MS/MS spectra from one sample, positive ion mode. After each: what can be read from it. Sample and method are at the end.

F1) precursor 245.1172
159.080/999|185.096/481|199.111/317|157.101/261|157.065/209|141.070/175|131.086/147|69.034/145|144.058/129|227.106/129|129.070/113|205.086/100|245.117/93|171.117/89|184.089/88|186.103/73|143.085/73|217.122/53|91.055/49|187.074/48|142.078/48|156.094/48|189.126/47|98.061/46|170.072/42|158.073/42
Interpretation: Ion formula C15H17O3+; adduct and structure open. Estimated probability 1.00. Observed at 2.0 min.

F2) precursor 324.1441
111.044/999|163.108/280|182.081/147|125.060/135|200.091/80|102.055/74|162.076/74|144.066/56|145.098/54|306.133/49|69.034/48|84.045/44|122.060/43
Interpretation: Tentative composition C16H22NO6+. Estimated probability 0.70. Observed at 3.0 min.

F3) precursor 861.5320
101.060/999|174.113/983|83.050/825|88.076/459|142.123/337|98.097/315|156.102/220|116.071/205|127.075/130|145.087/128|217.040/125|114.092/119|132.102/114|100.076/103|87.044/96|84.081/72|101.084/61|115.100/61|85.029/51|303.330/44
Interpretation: Ion formula C43H77N2O15+; adduct and structure open. Estimated probability 1.00. Observed at 3.9 min.

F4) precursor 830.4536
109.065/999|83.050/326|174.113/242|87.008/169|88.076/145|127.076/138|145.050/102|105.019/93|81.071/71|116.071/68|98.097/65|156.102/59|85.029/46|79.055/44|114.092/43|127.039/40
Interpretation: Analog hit: josamycin | COC1C(OC(C)=O)CC(=O)OC(C)CC=CC=CC(O)C(C)CC(CC=O)C1OC1OC(C)C(OC2CC(C)(O)C(OC(=O)CC(C)C)C(C)O2)C(N(C)C)C1O | [M+H]+ | delta +1.9793 | +O -CH2. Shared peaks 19, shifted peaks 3. So [M+H]+ of C41H67NO16. Treat the relationship as a lead only. Observed at 6.2 min.

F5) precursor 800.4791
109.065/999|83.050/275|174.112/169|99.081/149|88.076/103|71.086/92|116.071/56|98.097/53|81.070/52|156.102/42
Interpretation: Ion formula C41H70NO14+; adduct and structure open. Class: Fatty Acyls. Estimated probability 1.00. Observed at 6.9 min.

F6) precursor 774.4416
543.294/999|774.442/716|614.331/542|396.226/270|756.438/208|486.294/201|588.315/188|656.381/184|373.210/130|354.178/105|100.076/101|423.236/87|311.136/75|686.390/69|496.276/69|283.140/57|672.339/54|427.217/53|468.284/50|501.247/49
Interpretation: C41H61N5NaO8+; most likely C41H61N5O8 as [M+Na]+. No structure assigned. Class: Carboxylic acids and derivatives. Estimated probability 0.96. Observed at 7.0 min.

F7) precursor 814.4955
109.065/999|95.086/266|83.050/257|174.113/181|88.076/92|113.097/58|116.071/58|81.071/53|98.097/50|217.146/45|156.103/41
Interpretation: Ion formula C42H72NO14+; adduct and structure open. Class: Fatty Acyls. Estimated probability 0.99. Observed at 7.3 min.

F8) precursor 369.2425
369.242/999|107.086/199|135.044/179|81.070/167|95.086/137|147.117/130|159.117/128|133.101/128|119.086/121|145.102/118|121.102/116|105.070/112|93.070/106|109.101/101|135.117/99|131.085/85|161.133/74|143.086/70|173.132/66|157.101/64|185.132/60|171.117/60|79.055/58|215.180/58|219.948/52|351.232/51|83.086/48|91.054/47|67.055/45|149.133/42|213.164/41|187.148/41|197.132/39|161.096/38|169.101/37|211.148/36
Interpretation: Ion formula C24H33O3+; adduct and structure open. Estimated probability 1.00. Observed at 8.0 min.

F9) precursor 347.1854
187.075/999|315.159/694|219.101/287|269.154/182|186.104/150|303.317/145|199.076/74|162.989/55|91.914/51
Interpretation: C20H27O5+; most likely C20H26O5 as [M+H]+. No structure assigned. Estimated probability 0.94. Observed at 8.0 min.
Possible structures for C20H26O5 [M+H]+ (probability): COC(=O)C1(C)CCCC2(C)c3cc(OC)c(C(=O)O)cc3CCC12: 0.16 | COC(=O)c1cc(O)cc2c1CCC1C(C)(C(=O)OC)CCCC21C: 0.08 | COC(=O)c1cc2c(cc1O)C1(C)CCCC(C)(C(=O)OC)C1CC2: 0.07 | COC(=O)c1cc2c(cc1OC)C1CCCC(C)(C(=O)OC)C1CC2: 0.05 | other: 0.64

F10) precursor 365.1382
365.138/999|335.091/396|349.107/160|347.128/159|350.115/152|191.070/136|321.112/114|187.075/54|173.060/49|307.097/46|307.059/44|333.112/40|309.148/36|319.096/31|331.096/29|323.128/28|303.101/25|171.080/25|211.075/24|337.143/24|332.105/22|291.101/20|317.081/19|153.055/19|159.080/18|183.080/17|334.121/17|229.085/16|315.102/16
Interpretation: Ion formula C22H21O5+; adduct and structure open. Class: Isoflavonoids. May be an in-source fragment. Estimated probability 1.00. Observed at 9.2 min.

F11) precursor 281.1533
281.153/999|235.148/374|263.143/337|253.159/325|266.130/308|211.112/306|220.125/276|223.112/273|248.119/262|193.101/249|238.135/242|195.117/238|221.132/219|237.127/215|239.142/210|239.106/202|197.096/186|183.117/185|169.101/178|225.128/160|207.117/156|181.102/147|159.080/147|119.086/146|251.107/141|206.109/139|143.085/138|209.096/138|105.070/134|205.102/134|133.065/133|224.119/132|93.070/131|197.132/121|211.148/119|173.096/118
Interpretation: Ion formula C19H21O2+; adduct and structure open. Estimated probability 1.00. Observed at 9.4 min.

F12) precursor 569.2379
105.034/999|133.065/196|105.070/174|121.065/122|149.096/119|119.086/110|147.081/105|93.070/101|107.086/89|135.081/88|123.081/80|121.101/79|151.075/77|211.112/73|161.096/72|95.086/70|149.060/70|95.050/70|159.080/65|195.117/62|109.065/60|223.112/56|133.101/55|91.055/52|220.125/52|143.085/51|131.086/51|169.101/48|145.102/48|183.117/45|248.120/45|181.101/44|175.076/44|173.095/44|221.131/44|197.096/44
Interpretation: Ion formula C31H37O10+; adduct and structure open. Class: Prenol lipids. Estimated probability 1.00. Observed at 9.4 min.

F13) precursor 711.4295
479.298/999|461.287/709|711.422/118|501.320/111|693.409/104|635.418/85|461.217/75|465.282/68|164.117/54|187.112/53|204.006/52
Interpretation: C36H64NaO12+; most likely C36H64O12 as [M+Na]+. No structure assigned. Estimated probability 0.95. Observed at 9.8 min.
Possible structures for C36H64O12 [M+Na]+ (probability): COC(C(C)C(=O)O)C(C)C1OC2(CCC(C)(C3CCC(C(C)O)(C4OC(C(O)C(C)CC(C)C(O)CO)CC4C)O3)O2)CC(O)C1C: 0.09 | CCC1(C2OC(C(O)C(C)CC(C)C(O)CO)CC2CO)CCC(C2(C)CCC3(CC(O)C(C)C(C(C)C(OC)C(C)C(=O)O)O3)O2)O1: 0.07 | other: 0.84

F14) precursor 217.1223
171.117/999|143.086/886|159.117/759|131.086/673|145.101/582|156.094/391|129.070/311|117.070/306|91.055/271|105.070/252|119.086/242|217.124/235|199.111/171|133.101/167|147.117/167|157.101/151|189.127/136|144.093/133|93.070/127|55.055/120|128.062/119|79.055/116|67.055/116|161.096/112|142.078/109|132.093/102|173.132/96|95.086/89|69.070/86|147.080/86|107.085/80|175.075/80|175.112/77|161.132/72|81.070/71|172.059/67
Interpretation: Ion formula C14H17O2+; adduct and structure open. Estimated probability 1.00. Observed at 9.8 min.

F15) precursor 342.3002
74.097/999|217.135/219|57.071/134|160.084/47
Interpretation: Ion formula C20H40NO3+; adduct and structure open. Estimated probability 0.98. Observed at 9.9 min.

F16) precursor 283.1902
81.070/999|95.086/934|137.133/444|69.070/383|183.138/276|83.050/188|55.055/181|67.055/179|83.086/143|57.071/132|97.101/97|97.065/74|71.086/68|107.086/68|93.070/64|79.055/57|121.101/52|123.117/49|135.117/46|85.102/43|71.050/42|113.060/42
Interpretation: C16H27O4+; most likely C16H26O4 as [M+H]+. No structure assigned. Estimated probability 0.91. Observed at 10.3 min.

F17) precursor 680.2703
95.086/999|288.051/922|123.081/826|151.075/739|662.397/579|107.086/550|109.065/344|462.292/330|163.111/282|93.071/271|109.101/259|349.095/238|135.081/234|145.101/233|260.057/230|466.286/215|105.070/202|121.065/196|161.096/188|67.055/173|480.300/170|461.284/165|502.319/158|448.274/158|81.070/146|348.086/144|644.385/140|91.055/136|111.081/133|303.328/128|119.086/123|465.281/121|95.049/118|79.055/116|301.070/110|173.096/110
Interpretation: Ion formula C36H42NO12+; adduct and structure open. Estimated probability 0.92. Observed at 10.5 min.

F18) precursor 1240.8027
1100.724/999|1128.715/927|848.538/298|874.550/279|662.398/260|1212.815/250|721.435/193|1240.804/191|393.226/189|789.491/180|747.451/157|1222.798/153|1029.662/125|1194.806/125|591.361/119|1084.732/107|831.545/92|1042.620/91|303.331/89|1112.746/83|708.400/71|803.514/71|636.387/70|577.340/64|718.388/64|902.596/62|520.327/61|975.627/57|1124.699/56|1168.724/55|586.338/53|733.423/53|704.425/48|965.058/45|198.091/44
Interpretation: C62H111KN11O12+; most likely C62H111N11O12 as [M+K]+. No structure assigned. Class: Peptidomimetics. Estimated probability 0.98. Observed at 10.7 min.

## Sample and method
Instrument: Q Exactive HF
Preparation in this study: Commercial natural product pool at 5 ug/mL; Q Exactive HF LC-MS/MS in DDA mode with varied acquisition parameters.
Material: commercial natural products pool
Dose: 5 ug/mL
Method: DDA, NCE 40
Title: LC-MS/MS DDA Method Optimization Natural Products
